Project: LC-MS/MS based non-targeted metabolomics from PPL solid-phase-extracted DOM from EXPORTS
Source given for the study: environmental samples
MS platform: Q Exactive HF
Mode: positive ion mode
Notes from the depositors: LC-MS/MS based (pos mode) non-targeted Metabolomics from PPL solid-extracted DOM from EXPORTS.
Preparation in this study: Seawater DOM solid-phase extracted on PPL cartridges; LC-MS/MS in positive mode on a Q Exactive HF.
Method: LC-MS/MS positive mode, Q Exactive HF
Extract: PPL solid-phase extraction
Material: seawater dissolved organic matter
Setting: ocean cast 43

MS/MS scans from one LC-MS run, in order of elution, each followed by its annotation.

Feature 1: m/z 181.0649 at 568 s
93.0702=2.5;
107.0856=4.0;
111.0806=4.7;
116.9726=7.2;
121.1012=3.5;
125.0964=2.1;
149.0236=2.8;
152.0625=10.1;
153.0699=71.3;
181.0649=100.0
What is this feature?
Composition C13H9O+; not identified further. Confidence 0.96.
Ranked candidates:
  Fluorenone, O=C1c2ccccc2-c2ccccc21 as [M+H]+, p=0.27
  2-phenylbenzoic acid, O=C(O)c1ccccc1-c1ccccc1 as [M+H-H2O]+, p=0.04
  other, p=0.69
Peaks:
  152.0625 C12H8+•
  153.0699 C12H9+
  181.0649 precursor

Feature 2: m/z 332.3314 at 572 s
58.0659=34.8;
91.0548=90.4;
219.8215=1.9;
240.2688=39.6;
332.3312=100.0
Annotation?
Benzyl-dimethyl-tetradecylammonium, CCCCCCCCCCCCCC[N+](C)(C)Cc1ccccc1 or a close isomer (C23H42N, [M]+). Likely class: Benzene and substituted derivatives. Confidence 0.97.
Ranked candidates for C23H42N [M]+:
  Benzyl-dimethyl-tetradecylammonium, CCCCCCCCCCCCCC[N+](C)(C)Cc1ccccc1, p=0.97
  other, p=0.03
Peaks:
  58.0659 C3H8N+
  91.0548 C7H7+
  240.2688 C16H34N+
  332.3312 precursor

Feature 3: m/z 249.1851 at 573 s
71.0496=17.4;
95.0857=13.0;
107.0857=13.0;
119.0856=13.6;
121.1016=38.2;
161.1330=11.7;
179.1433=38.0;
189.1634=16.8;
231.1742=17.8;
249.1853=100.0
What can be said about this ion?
Composition C16H25O2+; not identified further. Confidence 0.99.
Peaks:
  71.0496 C4H7O+
  95.0857 C7H11+
  107.0857 C8H11+
  119.0856 C9H11+
  121.1016 C9H13+
  161.1330 C12H17+
  179.1433 C12H19O+
  231.1742 C16H23O+
  249.1853 precursor

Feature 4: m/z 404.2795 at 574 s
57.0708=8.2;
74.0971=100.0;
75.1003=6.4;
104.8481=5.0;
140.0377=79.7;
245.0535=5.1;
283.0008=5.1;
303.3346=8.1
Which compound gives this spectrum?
Unassigned.

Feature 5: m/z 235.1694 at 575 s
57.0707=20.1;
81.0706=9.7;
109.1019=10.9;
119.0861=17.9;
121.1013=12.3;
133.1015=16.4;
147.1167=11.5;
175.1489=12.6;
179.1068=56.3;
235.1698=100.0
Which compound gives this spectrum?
Composition C15H23O2+; not identified further. Confidence 1.00.
Ranked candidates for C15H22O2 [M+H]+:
  3,7,11-trimethyldodeca-2,4,6,10-tetraenoic acid, CC(C)=CCCC(C)=CC=CC(C)=CC(=O)O, p=0.06
  3,5-Ditert-butyl-4-hydroxybenzaldehyde, CC(C)(C)c1cc(C=O)cc(C(C)(C)C)c1O, p=0.04
  other, p=0.90
Peaks:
  57.0707 C4H9+
  81.0706 C6H9+
  109.1019 C8H13+
  119.0861 C9H11+
  121.1013 C9H13+
  133.1015 C10H13+
  147.1167 C11H15+
  175.1489 C13H19+
  179.1068 C11H15O2+
  235.1698 precursor

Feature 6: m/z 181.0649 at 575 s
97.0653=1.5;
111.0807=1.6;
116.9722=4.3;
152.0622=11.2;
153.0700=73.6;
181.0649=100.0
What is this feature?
Composition C13H9O+; not identified further. Confidence 1.00.
Ranked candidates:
  Fluorenone, O=C1c2ccccc2-c2ccccc21 as [M+H]+, p=0.30
  2-phenylbenzoic acid, O=C(O)c1ccccc1-c1ccccc1 as [M+H-H2O]+, p=0.03
  other, p=0.67
Peaks:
  152.0622 C12H8+•
  153.0700 C12H9+

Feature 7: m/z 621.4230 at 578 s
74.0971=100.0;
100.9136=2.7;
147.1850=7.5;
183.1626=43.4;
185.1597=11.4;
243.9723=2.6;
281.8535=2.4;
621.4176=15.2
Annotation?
No annotation.

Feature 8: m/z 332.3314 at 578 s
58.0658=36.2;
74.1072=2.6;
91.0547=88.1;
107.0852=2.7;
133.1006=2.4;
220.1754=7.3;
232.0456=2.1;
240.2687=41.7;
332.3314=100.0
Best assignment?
Benzyl-dimethyl-tetradecylammonium, CCCCCCCCCCCCCC[N+](C)(C)Cc1ccccc1 or a close isomer (C23H42N, [M]+). Likely class: Benzene and substituted derivatives. Confidence 0.96.
Ranked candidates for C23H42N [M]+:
  Benzyl-dimethyl-tetradecylammonium, CCCCCCCCCCCCCC[N+](C)(C)Cc1ccccc1, p=0.96
  other, p=0.04
Peaks:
  58.0658 C3H8N+
  91.0547 C7H7+
  240.2687 C16H34N+
  332.3314 precursor

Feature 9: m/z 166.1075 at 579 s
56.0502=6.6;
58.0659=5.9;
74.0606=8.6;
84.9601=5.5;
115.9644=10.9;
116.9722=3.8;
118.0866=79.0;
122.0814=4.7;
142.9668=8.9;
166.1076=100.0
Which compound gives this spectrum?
Composition C6H16NO4+; not identified further. Confidence 0.93.
Ranked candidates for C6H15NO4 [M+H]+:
  2-hydroxy-N,N-bis(2-hydroxyethyl)ethanamine oxide, [O-][N+](CCO)(CCO)CCO, p=0.48
  other, p=0.52
Peaks:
  56.0502 C3H6N+
  58.0659 C3H8N+
  74.0606 C3H8NO+
  118.0866 C5H12NO2+
  122.0814 C4H12NO3+
  166.1076 precursor

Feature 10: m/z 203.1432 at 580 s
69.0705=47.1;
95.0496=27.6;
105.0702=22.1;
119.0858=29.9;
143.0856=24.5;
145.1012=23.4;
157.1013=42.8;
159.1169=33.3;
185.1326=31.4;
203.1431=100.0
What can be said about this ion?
Composition C14H19O+; not identified further. Confidence 1.00.
Peaks:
  69.0705 C5H9+
  95.0496 C6H7O+
  105.0702 C8H9+
  119.0858 C9H11+
  143.0856 C11H11+
  145.1012 C11H13+
  157.1013 C12H13+
  159.1169 C12H15+
  185.1326 C14H17+
  203.1431 precursor

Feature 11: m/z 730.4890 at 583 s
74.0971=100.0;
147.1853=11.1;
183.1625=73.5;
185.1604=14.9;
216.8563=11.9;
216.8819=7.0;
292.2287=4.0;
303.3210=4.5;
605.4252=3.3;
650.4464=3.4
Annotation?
Not annotated.

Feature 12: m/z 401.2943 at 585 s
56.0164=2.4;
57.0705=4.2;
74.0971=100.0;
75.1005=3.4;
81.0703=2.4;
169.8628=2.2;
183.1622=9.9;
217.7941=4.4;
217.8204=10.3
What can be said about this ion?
No annotation.

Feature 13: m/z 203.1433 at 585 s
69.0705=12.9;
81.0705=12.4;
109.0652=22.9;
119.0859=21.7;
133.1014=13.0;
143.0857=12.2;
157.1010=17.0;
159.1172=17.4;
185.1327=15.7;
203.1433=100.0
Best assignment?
Composition C14H19O+; not identified further. Confidence 1.00.
Peaks:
  69.0705 C5H9+
  81.0705 C6H9+
  109.0652 C7H9O+
  119.0859 C9H11+
  133.1014 C10H13+
  143.0857 C11H11+
  157.1010 C12H13+
  159.1172 C12H15+
  185.1327 C14H17+
  203.1433 precursor

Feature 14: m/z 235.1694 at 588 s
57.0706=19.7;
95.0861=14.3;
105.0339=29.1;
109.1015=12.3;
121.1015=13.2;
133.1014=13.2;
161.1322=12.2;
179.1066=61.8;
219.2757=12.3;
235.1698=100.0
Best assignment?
Ion C15H23O2+, likely [M+H]+ of C15H22O2; structure open. Confidence 0.91.
Peaks:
  57.0706 C4H9+
  95.0861 C7H11+
  105.0339 C7H5O+
  109.1015 C8H13+
  121.1015 C9H13+
  133.1014 C10H13+
  161.1322 C12H17+
  179.1066 C11H15O2+
  235.1698 precursor

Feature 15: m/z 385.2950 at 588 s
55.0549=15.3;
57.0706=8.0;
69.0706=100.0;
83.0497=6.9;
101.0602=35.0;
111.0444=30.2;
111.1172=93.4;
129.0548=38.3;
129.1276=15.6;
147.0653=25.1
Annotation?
Tentative composition C22H41O5+. Confidence 0.58.
Peaks:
  55.0549 C4H7+
  57.0706 C4H9+
  69.0706 C5H9+
  83.0497 C5H7O+
  101.0602 C5H9O2+
  111.0444 C6H7O2+
  111.1172 C8H15+
  129.0548 C6H9O3+
  129.1276 C8H17O+
  147.0653 C6H11O4+

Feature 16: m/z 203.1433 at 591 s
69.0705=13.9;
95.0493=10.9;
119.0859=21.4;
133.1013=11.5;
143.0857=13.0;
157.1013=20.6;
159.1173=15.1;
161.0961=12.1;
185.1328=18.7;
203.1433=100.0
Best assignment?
Composition C14H19O+; not identified further. Confidence 1.00.
Peaks:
  69.0705 C5H9+
  95.0493 C6H7O+
  119.0859 C9H11+
  133.1013 C10H13+
  143.0857 C11H11+
  157.1013 C12H13+
  159.1173 C12H15+
  161.0961 C11H13O+
  185.1328 C14H17+
  203.1433 precursor

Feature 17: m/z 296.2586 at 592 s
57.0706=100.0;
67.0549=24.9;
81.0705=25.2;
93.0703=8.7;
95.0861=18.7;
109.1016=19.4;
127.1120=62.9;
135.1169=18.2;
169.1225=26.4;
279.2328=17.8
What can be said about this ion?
Composition C18H34NO2+; not identified further. Confidence 0.99.
Peaks:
  57.0706 C4H9+
  67.0549 C5H7+
  81.0705 C6H9+
  93.0703 C7H9+
  95.0861 C7H11+
  109.1016 C8H13+
  127.1120 C8H15O+
  135.1169 C10H15+
  169.1225 C10H17O2+
  279.2328 C18H31O2+

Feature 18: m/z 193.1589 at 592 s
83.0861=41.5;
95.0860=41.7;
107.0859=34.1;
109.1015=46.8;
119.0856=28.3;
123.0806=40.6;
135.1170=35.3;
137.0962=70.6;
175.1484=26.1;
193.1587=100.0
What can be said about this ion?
Ion C13H21O+, likely [M+H]+ of C13H20O; structure open. Confidence 0.80.
Ranked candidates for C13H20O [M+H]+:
  beta-ionone, CC(=O)C=CC1=C(C)CCCC1(C)C, p=0.29
  2-methyl-3-(2,6,6-trimethylcyclohex-2-en-1-yl)prop-2-enal, CC(C=O)=CC1C(C)=CCCC1(C)C, p=0.04
  3a,6-dimethyl-6a-propan-2-yl-3,4-dihydro-1H-pentalen-2-one, CC1=CCC2(C)CC(=O)CC12C(C)C, p=0.04
  CC(C)=C1CCC2(C)CC(=O)CC12C, p=0.03
  other, p=0.60
Peaks:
  83.0861 C6H11+
  95.0860 C7H11+
  107.0859 C8H11+
  109.1015 C8H13+
  119.0856 C9H11+
  123.0806 C8H11O+
  135.1170 C10H15+
  137.0962 C9H13O+
  175.1484 C13H19+
  193.1587 precursor

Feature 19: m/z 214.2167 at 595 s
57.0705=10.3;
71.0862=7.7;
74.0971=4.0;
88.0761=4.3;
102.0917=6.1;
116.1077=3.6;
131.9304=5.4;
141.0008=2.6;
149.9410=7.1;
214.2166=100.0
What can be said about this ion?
Ion C13H28NO+, likely [M+H]+ of C13H27NO; structure open. Likely class: Fatty Acyls. Confidence 0.97.
Ranked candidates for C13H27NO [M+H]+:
  N-methyldodecanamide, CCCCCCCCCCCC(=O)NC, p=0.48
  Tridecanamide, CCCCCCCCCCCCC(N)=O, p=0.04
  other, p=0.48
Peaks:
  57.0705 C4H9+
  71.0862 C5H11+
  74.0971 C4H12N+
  88.0761 C4H10NO+
  102.0917 C5H12NO+
  116.1077 C6H14NO+
  214.2166 precursor

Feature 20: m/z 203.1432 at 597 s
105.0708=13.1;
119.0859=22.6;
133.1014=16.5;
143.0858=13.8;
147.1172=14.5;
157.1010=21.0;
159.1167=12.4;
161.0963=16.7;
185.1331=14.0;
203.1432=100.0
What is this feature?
Composition C14H19O+; not identified further. Confidence 1.00.
Peaks:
  105.0708 C8H9+
  119.0859 C9H11+
  133.1014 C10H13+
  143.0858 C11H11+
  147.1172 C11H15+
  157.1010 C12H13+
  159.1167 C12H15+
  161.0963 C11H13O+
  185.1331 C14H17+
  203.1432 precursor
